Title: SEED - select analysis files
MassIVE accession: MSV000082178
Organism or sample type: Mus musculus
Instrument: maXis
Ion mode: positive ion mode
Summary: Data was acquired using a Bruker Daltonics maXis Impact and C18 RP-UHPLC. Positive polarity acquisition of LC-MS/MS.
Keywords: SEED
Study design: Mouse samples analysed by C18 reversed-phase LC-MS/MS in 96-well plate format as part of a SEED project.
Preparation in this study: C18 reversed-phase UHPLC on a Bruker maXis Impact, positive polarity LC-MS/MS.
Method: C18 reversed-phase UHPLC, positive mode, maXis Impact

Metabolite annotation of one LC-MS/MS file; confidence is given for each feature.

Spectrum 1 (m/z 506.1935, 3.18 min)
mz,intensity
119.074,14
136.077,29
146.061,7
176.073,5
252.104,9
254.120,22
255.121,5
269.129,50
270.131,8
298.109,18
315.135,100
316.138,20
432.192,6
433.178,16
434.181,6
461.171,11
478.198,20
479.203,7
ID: Likely formula C27H27N3O7 ([M+H]+, ion C27H28N3O7+). Estimated probability 0.99.
Peaks: 136.077 C8H10NO+; 146.061 C9H8NO+; 176.073 C10H10NO2+; 252.104 C16H14NO2+; 254.120 C16H16NO2+; 269.129 C16H17N2O2+; 298.109 C17H16NO4+; 315.135 C17H19N2O4+; 432.192 C25H26N3O4+; 433.178 C25H25N2O5+; 461.171 C26H25N2O6+; 478.198 C26H28N3O6+
Possible structures for C27H27N3O7 [M+H]+ (probability): NC1Cc2ccc(O)c(c2)Oc2ccc(cc2)CC(C(=O)O)NC(=O)C(Cc2ccc(O)cc2)NC1=O (in silico), p=0.14; NC1Cc2ccc(cc2)Oc2cc(ccc2O)CC(C(=O)O)N=C(O)C(Cc2ccc(O)cc2)N=C1O (in silico), p=0.03; not listed, p=0.83

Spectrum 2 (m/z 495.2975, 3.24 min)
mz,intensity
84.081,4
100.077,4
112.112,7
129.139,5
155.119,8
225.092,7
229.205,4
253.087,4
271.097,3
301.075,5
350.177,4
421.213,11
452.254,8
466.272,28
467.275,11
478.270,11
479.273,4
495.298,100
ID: Likely formula C28H38N4O4 ([M+H]+, ion C28H39N4O4+). Estimated probability 0.93.
Peaks: 84.081 C5H10N+; 100.077 C5H10NO+; 112.112 C7H14N+; 129.139 C7H17N2+; 155.119 C8H15N2O+; 225.092 C15H13O2+; 253.087 C16H13O3+; 350.177 C22H24NO3+; 421.213 C25H29N2O4+; 452.254 C26H34N3O4+; 466.272 C27H36N3O4+; 478.270 C28H36N3O4+; 495.298 C28H39N4O4+ (precursor)
Possible structures for C28H38N4O4 [M+H]+ (probability): O=C1CC2NCCCNCCCCN(CCCN1)C(=O)CCc1ccc(O)c(c1)Oc1ccc2cc1 (in silico), p=0.14; O=C1CC2NCCCNCCCCN(CCCN1)C(=O)C(Cc1ccc(O)cc1)c1cc2ccc1O (in silico), p=0.03; not listed, p=0.83

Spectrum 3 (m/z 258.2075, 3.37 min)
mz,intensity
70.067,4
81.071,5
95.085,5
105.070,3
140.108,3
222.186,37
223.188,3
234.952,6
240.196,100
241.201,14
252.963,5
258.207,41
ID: Likely formula C14H27NO3 ([M+H]+, ion C14H28NO3+). Estimated probability 0.93.
Peaks: 81.071 C6H9+; 95.085 C7H11+; 222.186 C14H24NO+; 240.196 C14H26NO2+; 258.207 C14H28NO3+ (precursor)
Possible structures for C14H27NO3 [M+H]+ (probability): CC1NC(CCCCCCCC(=O)O)CCC1O, p=0.21; not listed, p=0.79

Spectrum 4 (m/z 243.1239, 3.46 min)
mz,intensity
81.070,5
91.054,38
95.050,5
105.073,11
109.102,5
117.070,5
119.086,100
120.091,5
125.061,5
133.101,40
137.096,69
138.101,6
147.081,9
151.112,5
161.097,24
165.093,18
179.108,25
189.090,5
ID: Likely formula C12H18O5 ([M+H]+, ion C12H19O5+). Estimated probability 0.97.
Peaks: 81.070 C6H9+; 91.054 C7H7+; 95.050 C6H7O+; 109.102 C8H13+; 117.070 C9H9+; 119.086 C9H11+; 125.061 C7H9O2+; 133.101 C10H13+; 137.096 C9H13O+; 147.081 C10H11O+; 151.112 C10H15O+; 161.097 C11H13O+; 165.093 C10H13O2+; 179.108 C11H15O2+

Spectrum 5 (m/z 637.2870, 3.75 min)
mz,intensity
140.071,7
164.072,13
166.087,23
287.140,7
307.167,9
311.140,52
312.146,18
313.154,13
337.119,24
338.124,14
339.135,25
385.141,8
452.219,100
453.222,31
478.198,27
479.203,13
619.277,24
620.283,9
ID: Likely formula C33H40N4O9 ([M+H]+, ion C33H41N4O9+). Estimated probability 0.94.
Peaks: 140.071 C7H10NO2+; 164.072 C9H10NO2+; 166.087 C9H12NO2+; 287.140 C16H19N2O3+; 307.167 C16H23N2O4+; 311.140 C18H19N2O3+; 337.119 C19H17N2O4+; 338.124 C16H20NO7+; 339.135 C19H19N2O4+; 452.219 C25H30N3O5+; 478.198 C26H28N3O6+; 619.277 C33H39N4O8+
Possible structures for C33H40N4O9 [M+H]+ (probability): CC1=C(CCC(=O)O)C(=Cc2[nH]c(CC3NC(=O)C(C(O)CO)=C3C)c(C)c2CCC(=O)O)N=C1C=C1NC(=O)C(C)=C1CCO (in silico), p=0.06; Cc1c(C=O)[nH]c(Cc2[nH]c3c(c2C)C(=O)C(C(=O)O)C3c2[nH]c(CC3NC(=O)C(CO)C3C)c(C)c2CCC(=O)O)c1CCO (in silico), p=0.04; not listed, p=0.90

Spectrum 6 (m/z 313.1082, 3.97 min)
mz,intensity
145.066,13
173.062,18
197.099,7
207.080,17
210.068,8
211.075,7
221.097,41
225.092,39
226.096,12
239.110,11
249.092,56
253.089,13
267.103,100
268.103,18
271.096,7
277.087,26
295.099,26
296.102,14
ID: Likely formula C18H16O5 ([M+H]+, ion C18H17O5+). Estimated probability 0.88.
Peaks: 145.066 C10H9O+; 173.062 C11H9O2+; 197.099 C14H13O+; 207.080 C15H11O+; 211.075 C14H11O2+; 221.097 C16H13O+; 225.092 C15H13O2+; 239.110 C16H15O2+; 249.092 C17H13O2+; 253.089 C16H13O3+; 267.103 C17H15O3+; 271.096 C16H15O4+; 277.087 C18H13O3+; 295.099 C18H15O4+

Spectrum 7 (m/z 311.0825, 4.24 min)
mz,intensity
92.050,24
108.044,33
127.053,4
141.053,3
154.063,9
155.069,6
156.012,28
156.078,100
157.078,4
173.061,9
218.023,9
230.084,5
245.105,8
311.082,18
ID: Putatively Sulfadimethoxine (C12H14N4O4S, [M+H]+): c1c(NS(=O)(=O)c2ccc(N)cc2)nc(OC)nc1OC Ambiguous: Sulfadoxine (COc1ncnc(NS(=O)(=O)c2ccc(N)cc2)c1OC) fits too.
Peaks: 92.050 C6H6N+; 108.044 C6H6NO+; 156.012 C6H6NO2S+; 156.078 C6H10N3O2+; 218.023 C6H8N3O4S+; 245.105 C12H13N4O2+; 311.082 C12H15N4O4S+ (precursor)

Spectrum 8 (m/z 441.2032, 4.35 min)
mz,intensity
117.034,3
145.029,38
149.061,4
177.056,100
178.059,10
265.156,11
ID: Putatively Diferuloyl putrescine (C24H28N2O6, [M+H]+): c1(C=CC(=O)NCCCCNC(=O)C=Cc2ccc(O)c(OC)c2)ccc(O)c(OC)c1 Isomers are not excluded.
Peaks: 117.034 C8H5O+; 145.029 C9H5O2+; 149.061 C9H9O2+ (*C=Cc1ccc(O)c(OC)c1); 177.056 C10H9O3+ feruloyl acylium; 265.156 C14H21N2O3+ (*NCCCCNC(=O)C=Cc1ccc(O)c(OC)c1)

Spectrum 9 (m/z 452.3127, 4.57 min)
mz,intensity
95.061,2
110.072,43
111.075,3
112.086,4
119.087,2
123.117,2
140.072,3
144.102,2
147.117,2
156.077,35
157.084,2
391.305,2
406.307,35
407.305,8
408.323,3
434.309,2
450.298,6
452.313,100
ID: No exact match. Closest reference: FA 18:2 amide of histidine ([M+H]+ 418.3064), shifted by +34.0055 (+H2O2). Formula C24H41N3O5, [M+H]+. Likely change: two hydroxyls across a double bond. The scaffold is a hypothesis.
Peaks: 95.061 C5H7N2+; 110.072 C5H8N3+; 119.087 C9H11+; 156.077 C6H10N3O2+; 406.307 C23H40N3O3+; 452.313 C24H42N3O5+ (precursor)

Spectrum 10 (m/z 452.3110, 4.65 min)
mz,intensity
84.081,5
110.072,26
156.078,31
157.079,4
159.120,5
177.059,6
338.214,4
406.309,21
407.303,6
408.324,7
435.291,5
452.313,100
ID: Likely formula C24H41N3O5 ([M+H]+, ion C24H42N3O5+). Class: Carboxylic acids and derivatives. Estimated probability 0.91.
Peaks: 84.081 C5H10N+; 110.072 C5H8N3+; 156.078 C6H10N3O2+; 338.214 C22H28NO2+; 406.309 C23H40N3O3+; 408.324 C23H42N3O3+; 435.291 C24H39N2O5+; 452.313 C24H42N3O5+ (precursor)
Possible structures for C24H41N3O5 [M+H]+ (probability): O=C(O)CCCCCCCCCCCCCCCCC(=O)NC(Cc1cnc[nH]1)C(=O)O (in silico), p=0.12; O=C(CCCCCCCC1OC1CCCCCCCCO)NC(Cc1cnc[nH]1)C(=O)O (in silico), p=0.04; not listed, p=0.84

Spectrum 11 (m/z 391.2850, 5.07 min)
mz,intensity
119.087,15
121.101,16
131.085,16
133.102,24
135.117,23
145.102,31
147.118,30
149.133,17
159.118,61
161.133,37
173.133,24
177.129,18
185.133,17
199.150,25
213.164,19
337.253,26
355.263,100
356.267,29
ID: Likely formula C24H38O4 ([M+H]+, ion C24H39O4+). Estimated probability 0.81.
Peaks: 119.087 C9H11+; 121.101 C9H13+; 131.085 C10H11+; 133.102 C10H13+; 135.117 C10H15+; 145.102 C11H13+; 147.118 C11H15+; 149.133 C11H17+; 159.118 C12H15+; 161.133 C12H17+; 173.133 C13H17+; 177.129 C12H17O+; 185.133 C14H17+; 199.150 C15H19+; 213.164 C16H21+; 337.253 C24H33O+; 355.263 C24H35O2+
Possible structures (probability): CC(CCC(=O)O)C1CCC2C3CC(=O)C4CC(O)CCC4(C)C3CCC12C as [M+H]+, p=0.16; 3beta,7beta-Dihydroxychol-5-en-24-oic Acid, CC(CCC(=O)O)C1CCC2C3C(O)C=C4CC(O)CCC4(C)C3CCC12C as [M+H]+, p=0.06; Muricholic acid, CC(CCC(=O)O)C1CCC2C3C(O)C(O)C4CC(O)CCC4(C)C3CCC12C as [M+H-H2O]+, p=0.04; 12alpha-hydroxy-3-oxo-5beta-cholan-24-oate, CC(CCC(=O)O)C1CCC2C3CCC4CC(=O)CCC4(C)C3CC(O)C12C as [M+H]+, p=0.04; not listed, p=0.70

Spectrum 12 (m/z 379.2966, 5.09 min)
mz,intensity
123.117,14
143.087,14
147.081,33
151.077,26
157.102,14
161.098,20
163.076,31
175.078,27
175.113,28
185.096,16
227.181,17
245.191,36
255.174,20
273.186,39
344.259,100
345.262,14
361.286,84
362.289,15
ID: Likely formula C22H38N2O3 ([M+H]+, ion C22H39N2O3+). Estimated probability 0.88.
Peaks: 123.117 C9H15+; 143.087 C11H11+; 147.081 C10H11O+; 151.077 C9H11O2+; 157.102 C12H13+; 161.098 C11H13O+; 163.076 C10H11O2+; 175.078 C11H11O2+; 175.113 C12H15O+; 185.096 C13H13O+; 245.191 C17H25O+; 344.259 C22H34NO2+; 361.286 C22H37N2O2+

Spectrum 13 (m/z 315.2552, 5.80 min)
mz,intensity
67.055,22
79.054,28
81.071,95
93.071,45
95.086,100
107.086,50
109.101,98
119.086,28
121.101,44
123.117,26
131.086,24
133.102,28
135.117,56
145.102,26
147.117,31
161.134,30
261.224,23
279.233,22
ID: Likely formula C18H34O4 ([M+H]+, ion C18H35O4+). Estimated probability 0.80.
Peaks: 67.055 C5H7+; 79.054 C6H7+; 81.071 C6H9+; 93.071 C7H9+; 95.086 C7H11+; 107.086 C8H11+; 109.101 C8H13+; 119.086 C9H11+; 121.101 C9H13+; 123.117 C9H15+; 131.086 C10H11+; 133.102 C10H13+; 135.117 C10H15+; 145.102 C11H13+; 147.117 C11H15+; 161.134 C12H17+; 261.224 C18H29O+; 279.233 C18H31O2+
Possible structures for C18H34O4 [M+H]+ (probability): 18-hydroxy-(9,10)-epoxy-octadecanoate, O=C(O)CCCCCCCC1OC1CCCCCCCCO, p=0.10; not listed, p=0.90

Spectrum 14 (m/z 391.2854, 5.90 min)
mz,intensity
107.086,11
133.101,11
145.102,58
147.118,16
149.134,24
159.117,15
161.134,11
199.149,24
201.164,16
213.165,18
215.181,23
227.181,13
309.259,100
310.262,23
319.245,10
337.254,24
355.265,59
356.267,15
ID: C24H38O4, seen as [M+H]+. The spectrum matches 12-Ketolithocholic acid, CC(CCC(=O)O)C1CCC2C3CCC4CC(O)CCC4(C)C3CC(=O)C12C (MSI level 2). No standard was run, so an isomer is possible.
Peaks: 107.086 C8H11+; 133.101 C10H13+; 145.102 C11H13+; 147.118 C11H15+; 149.134 C11H17+; 159.117 C12H15+; 161.134 C12H17+; 199.149 C15H19+; 201.164 C15H21+; 213.165 C16H21+; 215.181 C16H23+; 227.181 C17H23+; 309.259 C23H33+; 319.245 C24H31+; 337.254 C24H33O+; 355.265 C24H35O2+

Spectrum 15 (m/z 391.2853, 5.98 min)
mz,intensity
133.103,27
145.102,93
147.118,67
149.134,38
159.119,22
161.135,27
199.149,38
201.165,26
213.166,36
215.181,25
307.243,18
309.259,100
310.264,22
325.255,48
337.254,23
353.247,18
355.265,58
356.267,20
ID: Tentative: 12-Ketolithocholic acid (C24H38O4, [M+H]+), CC(CCC(=O)O)C1CCC2C3CCC4CC(O)CCC4(C)C3CC(=O)C12C, or a close isomer.
Peaks: 133.103 C10H13+; 145.102 C11H13+; 147.118 C11H15+; 149.134 C11H17+; 159.119 C12H15+; 161.135 C12H17+; 199.149 C15H19+; 201.165 C15H21+; 213.166 C16H21+; 215.181 C16H23+; 309.259 C23H33+; 337.254 C24H33O+; 355.265 C24H35O2+

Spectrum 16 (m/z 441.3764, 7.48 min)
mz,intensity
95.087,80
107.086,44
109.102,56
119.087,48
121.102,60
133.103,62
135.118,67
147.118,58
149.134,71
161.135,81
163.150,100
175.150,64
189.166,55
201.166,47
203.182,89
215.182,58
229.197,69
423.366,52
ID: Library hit: Soyaspongenol C; C30H48O2; [M+H]+; CC1(C)C=CC2(C)CCC3(C)C(=CCC4C5(C)CCC(O)C(C)(CO)C5CCC43C)C2C1. A positional isomer or stereoisomer could give the same spectrum.
Peaks: 95.087 C7H11+; 107.086 C8H11+; 109.102 C8H13+; 119.087 C9H11+; 121.102 C9H13+; 133.103 C10H13+; 135.118 C10H15+; 147.118 C11H15+; 149.134 C11H17+; 161.135 C12H17+; 163.150 C12H19+; 175.150 C13H19+; 189.166 C14H21+; 201.166 C15H21+; 203.182 C15H23+; 215.182 C16H23+; 229.197 C17H25+; 423.366 C30H47O+

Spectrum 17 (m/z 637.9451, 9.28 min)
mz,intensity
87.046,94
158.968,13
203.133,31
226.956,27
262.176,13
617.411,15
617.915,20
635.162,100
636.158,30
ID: Unassigned.

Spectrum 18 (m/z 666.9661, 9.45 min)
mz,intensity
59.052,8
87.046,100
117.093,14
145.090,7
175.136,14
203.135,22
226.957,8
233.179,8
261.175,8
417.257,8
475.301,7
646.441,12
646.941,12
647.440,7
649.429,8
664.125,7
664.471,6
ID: Unknown.

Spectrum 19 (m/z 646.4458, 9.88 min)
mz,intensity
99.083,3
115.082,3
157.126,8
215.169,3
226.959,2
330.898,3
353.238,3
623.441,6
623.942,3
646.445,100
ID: Not annotated.

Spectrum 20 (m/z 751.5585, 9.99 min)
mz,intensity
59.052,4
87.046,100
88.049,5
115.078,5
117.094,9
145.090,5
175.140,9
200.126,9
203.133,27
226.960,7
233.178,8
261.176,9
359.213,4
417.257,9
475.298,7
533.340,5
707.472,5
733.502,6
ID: No annotation.

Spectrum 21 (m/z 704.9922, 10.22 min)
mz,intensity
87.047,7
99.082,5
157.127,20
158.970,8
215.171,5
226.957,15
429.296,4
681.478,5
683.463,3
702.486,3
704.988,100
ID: C19H22BrF3KN4O14+ fits the precursor and fragments; [M+K]+ of C19H22BrF3N4O14. Structure not assigned.
Peaks: 99.082 C6H11O+; 704.988 C19H22BrF3KN4O14+ (precursor)
